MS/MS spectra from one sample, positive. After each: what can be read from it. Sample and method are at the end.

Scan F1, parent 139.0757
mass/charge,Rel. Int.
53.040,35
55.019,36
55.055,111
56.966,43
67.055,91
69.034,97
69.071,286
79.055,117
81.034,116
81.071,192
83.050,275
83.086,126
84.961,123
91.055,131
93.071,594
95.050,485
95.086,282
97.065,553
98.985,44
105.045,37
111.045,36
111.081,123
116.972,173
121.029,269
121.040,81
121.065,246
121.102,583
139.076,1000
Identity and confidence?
Ion C8H11O2+, likely [M+H]+ of C8H10O2; structure open. Estimated probability 0.96. RT = 903 s.
Annotated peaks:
  m/z 139.076 C8H11O2+ (precursor)
  m/z 121.065 C8H9O+
  m/z 111.081 C7H11O+
  m/z 111.045 C6H7O2+
  m/z 97.065 C6H9O+
  m/z 95.086 C7H11+
  m/z 95.050 C6H7O+
  m/z 93.071 C7H9+
  m/z 91.055 C7H7+
  m/z 83.086 C6H11+
  m/z 83.050 C5H7O+
  m/z 81.071 C6H9+
  m/z 81.034 C5H5O+
  m/z 79.055 C6H7+
  m/z 69.071 C5H9+
  m/z 69.034 C4H5O+
  m/z 67.055 C5H7+
  m/z 55.055 C4H7+
  m/z 55.019 C3H3O+
  m/z 53.040 C4H5+

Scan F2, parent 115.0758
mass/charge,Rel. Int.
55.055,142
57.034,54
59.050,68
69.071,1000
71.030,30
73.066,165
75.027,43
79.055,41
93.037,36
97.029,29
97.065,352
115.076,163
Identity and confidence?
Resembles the [M+H]+ spectrum of Mevalolactone (CC1(O)CCOC(=O)C1, m/z 131.0703); the precursor differs by -O. So [M+H]+ of C6H10O2. Likely change: one oxygen fewer (a deoxy form). The scaffold is a hypothesis. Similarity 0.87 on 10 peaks. RT = 903 s.
Annotated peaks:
  m/z 115.076 C6H11O2+ (precursor)
  m/z 97.065 C6H9O+
  m/z 79.055 C6H7+
  m/z 73.066 C4H9O+
  m/z 69.071 C5H9+
  m/z 59.050 C3H7O+
  m/z 55.055 C4H7+

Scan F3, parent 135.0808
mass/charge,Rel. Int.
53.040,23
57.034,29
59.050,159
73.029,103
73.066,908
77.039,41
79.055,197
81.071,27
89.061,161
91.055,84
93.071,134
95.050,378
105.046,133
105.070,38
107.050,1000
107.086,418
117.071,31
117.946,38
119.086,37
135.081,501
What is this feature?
Composition C9H11O+; not identified further. Estimated probability 1.00. RT = 904 s.
Annotated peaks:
  m/z 135.081 C9H11O+ (precursor)
  m/z 107.086 C8H11+
  m/z 107.050 C7H7O+
  m/z 95.050 C6H7O+
  m/z 93.071 C7H9+
  m/z 91.055 C7H7+
  m/z 79.055 C6H7+
  m/z 77.039 C6H5+
  m/z 59.050 C3H7O+

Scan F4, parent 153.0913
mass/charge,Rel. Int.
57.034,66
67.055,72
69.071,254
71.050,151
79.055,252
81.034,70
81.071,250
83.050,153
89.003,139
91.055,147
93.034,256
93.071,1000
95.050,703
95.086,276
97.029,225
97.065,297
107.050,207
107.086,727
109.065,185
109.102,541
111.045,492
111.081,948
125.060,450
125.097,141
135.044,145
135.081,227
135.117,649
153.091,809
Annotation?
Composition C9H13O2+; not identified further. Estimated probability 1.00. RT = 905 s.
Annotated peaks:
  m/z 153.091 C9H13O2+ (precursor)
  m/z 135.081 C9H11O+
  m/z 125.097 C8H13O+
  m/z 125.060 C7H9O2+
  m/z 111.081 C7H11O+
  m/z 111.045 C6H7O2+
  m/z 109.102 C8H13+
  m/z 109.065 C7H9O+
  m/z 107.086 C8H11+
  m/z 107.050 C7H7O+
  m/z 97.065 C6H9O+
  m/z 97.029 C5H5O2+
  m/z 95.086 C7H11+
  m/z 95.050 C6H7O+
  m/z 93.071 C7H9+
  m/z 93.034 C6H5O+
  m/z 91.055 C7H7+
  m/z 83.050 C5H7O+
  m/z 81.071 C6H9+
  m/z 81.034 C5H5O+
  m/z 79.055 C6H7+
  m/z 71.050 C4H7O+
  m/z 69.071 C5H9+
  m/z 67.055 C5H7+
  m/z 57.034 C3H5O+

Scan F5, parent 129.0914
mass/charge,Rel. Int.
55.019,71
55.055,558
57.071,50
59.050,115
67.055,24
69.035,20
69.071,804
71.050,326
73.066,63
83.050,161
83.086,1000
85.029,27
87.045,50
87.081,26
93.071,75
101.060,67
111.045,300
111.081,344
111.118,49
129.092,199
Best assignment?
Ion C7H13O2+, likely [M+H]+ of C7H12O2; structure open. Estimated probability 0.90. RT = 902 s.
Annotated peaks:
  m/z 129.092 C7H13O2+ (precursor)
  m/z 111.081 C7H11O+
  m/z 101.060 C5H9O2+
  m/z 93.071 C7H9+
  m/z 87.045 C4H7O2+
  m/z 83.086 C6H11+
  m/z 83.050 C5H7O+
  m/z 73.066 C4H9O+
  m/z 71.050 C4H7O+
  m/z 69.071 C5H9+
  m/z 59.050 C3H7O+
  m/z 57.071 C4H9+
  m/z 55.055 C4H7+
  m/z 55.019 C3H3O+

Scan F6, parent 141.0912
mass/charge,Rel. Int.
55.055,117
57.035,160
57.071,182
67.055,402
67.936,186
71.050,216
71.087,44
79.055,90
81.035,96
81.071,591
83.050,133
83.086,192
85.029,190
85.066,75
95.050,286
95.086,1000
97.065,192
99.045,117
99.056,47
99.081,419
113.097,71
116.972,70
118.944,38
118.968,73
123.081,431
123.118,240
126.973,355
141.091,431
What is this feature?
Composition C8H13O2+; not identified further. Estimated probability 1.00. RT = 900 s.
Annotated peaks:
  m/z 141.091 C8H13O2+ (precursor)
  m/z 113.097 C7H13O+
  m/z 99.081 C6H11O+
  m/z 99.045 C5H7O2+
  m/z 97.065 C6H9O+
  m/z 95.086 C7H11+
  m/z 95.050 C6H7O+
  m/z 85.066 C5H9O+
  m/z 85.029 C4H5O2+
  m/z 83.086 C6H11+
  m/z 83.050 C5H7O+
  m/z 81.071 C6H9+
  m/z 81.035 C5H5O+
  m/z 79.055 C6H7+
  m/z 71.087 C5H11+
  m/z 71.050 C4H7O+
  m/z 67.055 C5H7+
  m/z 57.071 C4H9+
  m/z 57.035 C3H5O+
  m/z 55.055 C4H7+

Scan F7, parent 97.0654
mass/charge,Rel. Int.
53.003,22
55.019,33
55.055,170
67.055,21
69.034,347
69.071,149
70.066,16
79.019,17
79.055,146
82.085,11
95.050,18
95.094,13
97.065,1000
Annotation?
Composition C6H9O+; not identified further. Estimated probability 1.00. Possibly an in-source product of F1. RT = 903 s.
Annotated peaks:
  m/z 97.065 C6H9O+ (precursor)
  m/z 79.055 C6H7+
  m/z 69.071 C5H9+
  m/z 69.034 C4H5O+
  m/z 67.055 C5H7+
  m/z 55.055 C4H7+
  m/z 55.019 C3H3O+
  m/z 53.003 C3HO+

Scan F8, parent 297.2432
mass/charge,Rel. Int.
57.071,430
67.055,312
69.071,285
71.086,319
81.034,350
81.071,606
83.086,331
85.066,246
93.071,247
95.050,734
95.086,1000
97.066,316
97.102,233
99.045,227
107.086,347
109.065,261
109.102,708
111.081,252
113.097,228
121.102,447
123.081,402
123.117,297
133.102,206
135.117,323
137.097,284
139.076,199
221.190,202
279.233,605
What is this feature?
Composition C18H33O3+; not identified further. Estimated probability 1.00. RT = 903 s.
Annotated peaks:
  m/z 279.233 C18H31O2+
  m/z 221.190 C15H25O+
  m/z 139.076 C8H11O2+
  m/z 137.097 C9H13O+
  m/z 135.117 C10H15+
  m/z 133.102 C10H13+
  m/z 123.117 C9H15+
  m/z 121.102 C9H13+
  m/z 113.097 C7H13O+
  m/z 111.081 C7H11O+
  m/z 109.102 C8H13+
  m/z 109.065 C7H9O+
  m/z 107.086 C8H11+
  m/z 99.045 C5H7O2+
  m/z 97.102 C7H13+
  m/z 97.066 C6H9O+
  m/z 95.086 C7H11+
  m/z 95.050 C6H7O+
  m/z 93.071 C7H9+
  m/z 85.066 C5H9O+
  m/z 83.086 C6H11+
  m/z 81.071 C6H9+
  m/z 81.034 C5H5O+
  m/z 71.086 C5H11+
  m/z 69.071 C5H9+
  m/z 67.055 C5H7+
  m/z 57.071 C4H9+

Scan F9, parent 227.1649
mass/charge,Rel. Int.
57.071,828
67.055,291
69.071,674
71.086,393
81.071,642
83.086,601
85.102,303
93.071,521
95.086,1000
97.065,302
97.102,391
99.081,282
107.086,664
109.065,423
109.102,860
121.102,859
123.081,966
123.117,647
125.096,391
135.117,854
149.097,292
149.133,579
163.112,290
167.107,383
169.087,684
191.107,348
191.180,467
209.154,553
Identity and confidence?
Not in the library, but it fragments like 5-Dodecanolide (CCCCCCCC1CCCC(=O)O1) offset by +27.9949 = +CO. Formula C13H22O3, [M+H]+. The formula is firmer than the structure. RT = 905 s.
Annotated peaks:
  m/z 169.087 C9H13O3+
  m/z 167.107 C10H15O2+
  m/z 163.112 C11H15O+
  m/z 149.097 C10H13O+
  m/z 135.117 C10H15+
  m/z 125.096 C8H13O+
  m/z 123.117 C9H15+
  m/z 121.102 C9H13+
  m/z 109.102 C8H13+
  m/z 109.065 C7H9O+
  m/z 107.086 C8H11+
  m/z 99.081 C6H11O+
  m/z 97.102 C7H13+
  m/z 97.065 C6H9O+
  m/z 95.086 C7H11+
  m/z 93.071 C7H9+
  m/z 85.102 C6H13+
  m/z 83.086 C6H11+
  m/z 81.071 C6H9+
  m/z 71.086 C5H11+
  m/z 69.071 C5H9+
  m/z 67.055 C5H7+
  m/z 57.071 C4H9+

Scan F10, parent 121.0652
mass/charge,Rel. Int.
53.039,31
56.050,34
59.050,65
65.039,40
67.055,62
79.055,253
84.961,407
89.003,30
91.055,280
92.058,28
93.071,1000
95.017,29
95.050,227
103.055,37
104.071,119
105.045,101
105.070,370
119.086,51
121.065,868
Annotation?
Composition C8H9O+; not identified further. Estimated probability 1.00. RT = 902 s.
Annotated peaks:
  m/z 121.065 C8H9O+ (precursor)
  m/z 95.050 C6H7O+
  m/z 93.071 C7H9+
  m/z 91.055 C7H7+
  m/z 79.055 C6H7+
  m/z 67.055 C5H7+

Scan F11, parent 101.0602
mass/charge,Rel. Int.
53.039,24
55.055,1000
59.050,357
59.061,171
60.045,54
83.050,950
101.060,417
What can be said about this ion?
Composition C5H9O2+; not identified further. Class: Lactones. May be an in-source fragment. Estimated probability 1.00. RT = 900 s.
Annotated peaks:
  m/z 101.060 C5H9O2+ (precursor)
  m/z 83.050 C5H7O+
  m/z 59.050 C3H7O+
  m/z 55.055 C4H7+

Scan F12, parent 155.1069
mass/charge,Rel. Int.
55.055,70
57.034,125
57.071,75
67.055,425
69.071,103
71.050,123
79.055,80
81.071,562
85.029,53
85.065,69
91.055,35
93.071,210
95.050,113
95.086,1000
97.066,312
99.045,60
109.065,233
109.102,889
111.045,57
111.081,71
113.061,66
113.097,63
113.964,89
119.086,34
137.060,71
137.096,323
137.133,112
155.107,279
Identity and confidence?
Composition C9H15O2+; not identified further. Estimated probability 1.00. RT = 905 s.
Annotated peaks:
  m/z 155.107 C9H15O2+ (precursor)
  m/z 137.096 C9H13O+
  m/z 113.097 C7H13O+
  m/z 113.061 C6H9O2+
  m/z 111.081 C7H11O+
  m/z 111.045 C6H7O2+
  m/z 109.102 C8H13+
  m/z 109.065 C7H9O+
  m/z 99.045 C5H7O2+
  m/z 97.066 C6H9O+
  m/z 95.086 C7H11+
  m/z 95.050 C6H7O+
  m/z 93.071 C7H9+
  m/z 85.065 C5H9O+
  m/z 85.029 C4H5O2+
  m/z 81.071 C6H9+
  m/z 79.055 C6H7+
  m/z 71.050 C4H7O+
  m/z 69.071 C5H9+
  m/z 67.055 C5H7+
  m/z 57.071 C4H9+
  m/z 57.034 C3H5O+
  m/z 55.055 C4H7+

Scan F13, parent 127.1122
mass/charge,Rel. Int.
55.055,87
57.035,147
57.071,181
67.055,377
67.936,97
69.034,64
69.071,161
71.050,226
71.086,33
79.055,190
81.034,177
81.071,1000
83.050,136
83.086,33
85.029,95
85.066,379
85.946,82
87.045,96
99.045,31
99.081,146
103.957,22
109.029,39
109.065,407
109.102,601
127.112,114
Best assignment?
Ion C8H15O+, likely [M+H]+ of C8H14O; structure open. Estimated probability 0.94. RT = 903 s.
Annotated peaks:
  m/z 127.112 C8H15O+ (precursor)
  m/z 109.102 C8H13+
  m/z 99.081 C6H11O+
  m/z 85.066 C5H9O+
  m/z 83.050 C5H7O+
  m/z 81.071 C6H9+
  m/z 79.055 C6H7+
  m/z 71.050 C4H7O+
  m/z 69.071 C5H9+
  m/z 69.034 C4H5O+
  m/z 67.055 C5H7+
  m/z 57.071 C4H9+
  m/z 57.035 C3H5O+
  m/z 55.055 C4H7+

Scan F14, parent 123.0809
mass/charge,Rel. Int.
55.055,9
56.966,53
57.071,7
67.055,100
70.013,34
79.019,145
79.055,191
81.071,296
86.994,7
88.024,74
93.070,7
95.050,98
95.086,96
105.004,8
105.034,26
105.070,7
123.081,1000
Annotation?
Composition C8H11O+; not identified further. Estimated probability 1.00. RT = 901 s.
Annotated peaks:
  m/z 95.086 C7H11+
  m/z 95.050 C6H7O+
  m/z 81.071 C6H9+
  m/z 79.055 C6H7+
  m/z 79.019 C5H3O+
  m/z 67.055 C5H7+

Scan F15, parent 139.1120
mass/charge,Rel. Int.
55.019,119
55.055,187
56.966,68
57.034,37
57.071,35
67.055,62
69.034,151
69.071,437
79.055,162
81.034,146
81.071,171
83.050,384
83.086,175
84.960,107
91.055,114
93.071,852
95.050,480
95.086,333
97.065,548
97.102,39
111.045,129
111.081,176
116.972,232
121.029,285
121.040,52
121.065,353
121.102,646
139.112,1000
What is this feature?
Composition C9H15O+; not identified further. Estimated probability 1.00. RT = 902 s.
Annotated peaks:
  m/z 139.112 C9H15O+ (precursor)
  m/z 121.102 C9H13+
  m/z 111.081 C7H11O+
  m/z 97.102 C7H13+
  m/z 97.065 C6H9O+
  m/z 95.086 C7H11+
  m/z 95.050 C6H7O+
  m/z 93.071 C7H9+
  m/z 91.055 C7H7+
  m/z 83.086 C6H11+
  m/z 83.050 C5H7O+
  m/z 81.071 C6H9+
  m/z 81.034 C5H5O+
  m/z 79.055 C6H7+
  m/z 69.071 C5H9+
  m/z 69.034 C4H5O+
  m/z 67.055 C5H7+
  m/z 57.071 C4H9+
  m/z 57.034 C3H5O+
  m/z 55.055 C4H7+
  m/z 55.019 C3H3O+

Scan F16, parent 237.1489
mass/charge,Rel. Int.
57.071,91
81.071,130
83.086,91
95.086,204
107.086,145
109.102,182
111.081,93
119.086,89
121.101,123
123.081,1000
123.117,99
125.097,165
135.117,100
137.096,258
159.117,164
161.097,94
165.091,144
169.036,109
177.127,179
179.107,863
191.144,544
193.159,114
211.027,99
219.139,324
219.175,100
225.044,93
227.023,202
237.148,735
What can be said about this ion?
No annotation. RT = 900 s

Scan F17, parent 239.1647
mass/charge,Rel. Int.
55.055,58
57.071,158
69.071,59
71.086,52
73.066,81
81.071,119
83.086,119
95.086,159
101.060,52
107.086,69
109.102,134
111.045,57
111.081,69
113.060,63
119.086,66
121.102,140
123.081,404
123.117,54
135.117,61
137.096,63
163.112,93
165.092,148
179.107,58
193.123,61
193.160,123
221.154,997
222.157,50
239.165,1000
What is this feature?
Composition C14H23O3+; not identified further. Estimated probability 1.00. RT = 900 s.
Annotated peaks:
  m/z 239.165 C14H23O3+ (precursor)
  m/z 221.154 C14H21O2+
  m/z 193.160 C13H21O+
  m/z 193.123 C12H17O2+
  m/z 179.107 C11H15O2+
  m/z 165.092 C10H13O2+
  m/z 163.112 C11H15O+
  m/z 137.096 C9H13O+
  m/z 135.117 C10H15+
  m/z 123.117 C9H15+
  m/z 121.102 C9H13+
  m/z 119.086 C9H11+
  m/z 113.060 C6H9O2+
  m/z 111.081 C7H11O+
  m/z 111.045 C6H7O2+
  m/z 109.102 C8H13+
  m/z 107.086 C8H11+
  m/z 101.060 C5H9O2+
  m/z 95.086 C7H11+
  m/z 83.086 C6H11+
  m/z 81.071 C6H9+
  m/z 73.066 C4H9O+
  m/z 71.086 C5H11+
  m/z 69.071 C5H9+
  m/z 57.071 C4H9+
  m/z 55.055 C4H7+

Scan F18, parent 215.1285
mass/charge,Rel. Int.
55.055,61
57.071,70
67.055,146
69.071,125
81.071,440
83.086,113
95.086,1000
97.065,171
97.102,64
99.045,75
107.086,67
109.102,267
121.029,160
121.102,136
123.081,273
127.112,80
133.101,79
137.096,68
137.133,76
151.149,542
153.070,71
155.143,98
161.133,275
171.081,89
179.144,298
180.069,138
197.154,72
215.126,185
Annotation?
Ion C11H19O4+, likely [M+H]+ of C11H18O4; structure open. Estimated probability 0.92. RT = 899 s.
Annotated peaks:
  m/z 137.133 C10H17+
  m/z 137.096 C9H13O+
  m/z 133.101 C10H13+
  m/z 127.112 C8H15O+
  m/z 121.102 C9H13+
  m/z 109.102 C8H13+
  m/z 107.086 C8H11+
  m/z 99.045 C5H7O2+
  m/z 97.102 C7H13+
  m/z 97.065 C6H9O+
  m/z 95.086 C7H11+
  m/z 83.086 C6H11+
  m/z 81.071 C6H9+
  m/z 69.071 C5H9+
  m/z 67.055 C5H7+
  m/z 57.071 C4H9+
  m/z 55.055 C4H7+

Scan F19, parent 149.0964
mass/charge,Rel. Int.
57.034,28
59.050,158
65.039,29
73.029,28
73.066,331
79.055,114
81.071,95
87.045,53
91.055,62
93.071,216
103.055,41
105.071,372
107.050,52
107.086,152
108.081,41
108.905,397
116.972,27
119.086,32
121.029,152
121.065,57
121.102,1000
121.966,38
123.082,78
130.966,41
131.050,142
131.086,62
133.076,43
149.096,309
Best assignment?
Composition C10H13O+; not identified further. Estimated probability 1.00. RT = 899 s.
Annotated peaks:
  m/z 149.096 C10H13O+ (precursor)
  m/z 131.086 C10H11+
  m/z 121.102 C9H13+
  m/z 121.065 C8H9O+
  m/z 107.086 C8H11+
  m/z 107.050 C7H7O+
  m/z 105.071 C8H9+
  m/z 103.055 C8H7+
  m/z 93.071 C7H9+
  m/z 91.055 C7H7+
  m/z 81.071 C6H9+
  m/z 79.055 C6H7+
  m/z 73.066 C4H9O+
  m/z 59.050 C3H7O+

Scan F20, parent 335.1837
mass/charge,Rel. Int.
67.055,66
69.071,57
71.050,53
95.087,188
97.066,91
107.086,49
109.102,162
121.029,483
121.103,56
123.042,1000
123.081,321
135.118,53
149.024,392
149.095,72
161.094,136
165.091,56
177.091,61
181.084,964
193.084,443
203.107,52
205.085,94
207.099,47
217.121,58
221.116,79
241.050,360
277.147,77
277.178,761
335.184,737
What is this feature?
Composition C17H28NaO5+; not identified further. Another ion of the same compound would help confirm this. Estimated probability 0.92. RT = 902 s.
Annotated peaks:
  m/z 335.184 C17H28NaO5+ (precursor)
  m/z 277.178 C15H26NaO3+
  m/z 221.116 C11H18NaO3+
  m/z 217.121 C12H18NaO2+
  m/z 207.099 C10H16NaO3+
  m/z 205.085 C10H14NaO3+
  m/z 193.084 C9H14NaO3+
  m/z 181.084 C8H14NaO3+
  m/z 165.091 C8H14NaO2+
  m/z 161.094 C9H14NaO+
  m/z 149.095 C8H14NaO+
  m/z 149.024 C8H5O3+
  m/z 135.118 C10H15+
  m/z 123.042 C5H8NaO2+
  m/z 121.103 C9H13+
  m/z 121.029 C7H5O2+
  m/z 109.102 C8H13+
  m/z 107.086 C8H11+
  m/z 97.066 C6H9O+
  m/z 95.087 C7H11+
  m/z 71.050 C4H7O+
  m/z 69.071 C5H9+
  m/z 67.055 C5H7+

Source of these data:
Source given for the study: C57BL/6
Mass spectrometer: Q-Exactive
Study design: Fecal samples of C57BL/6 mice exposed to cadmium or arsenic in drinking water for two weeks, with controls.
Method: nanoLC Q-Exactive positive DDA
Project: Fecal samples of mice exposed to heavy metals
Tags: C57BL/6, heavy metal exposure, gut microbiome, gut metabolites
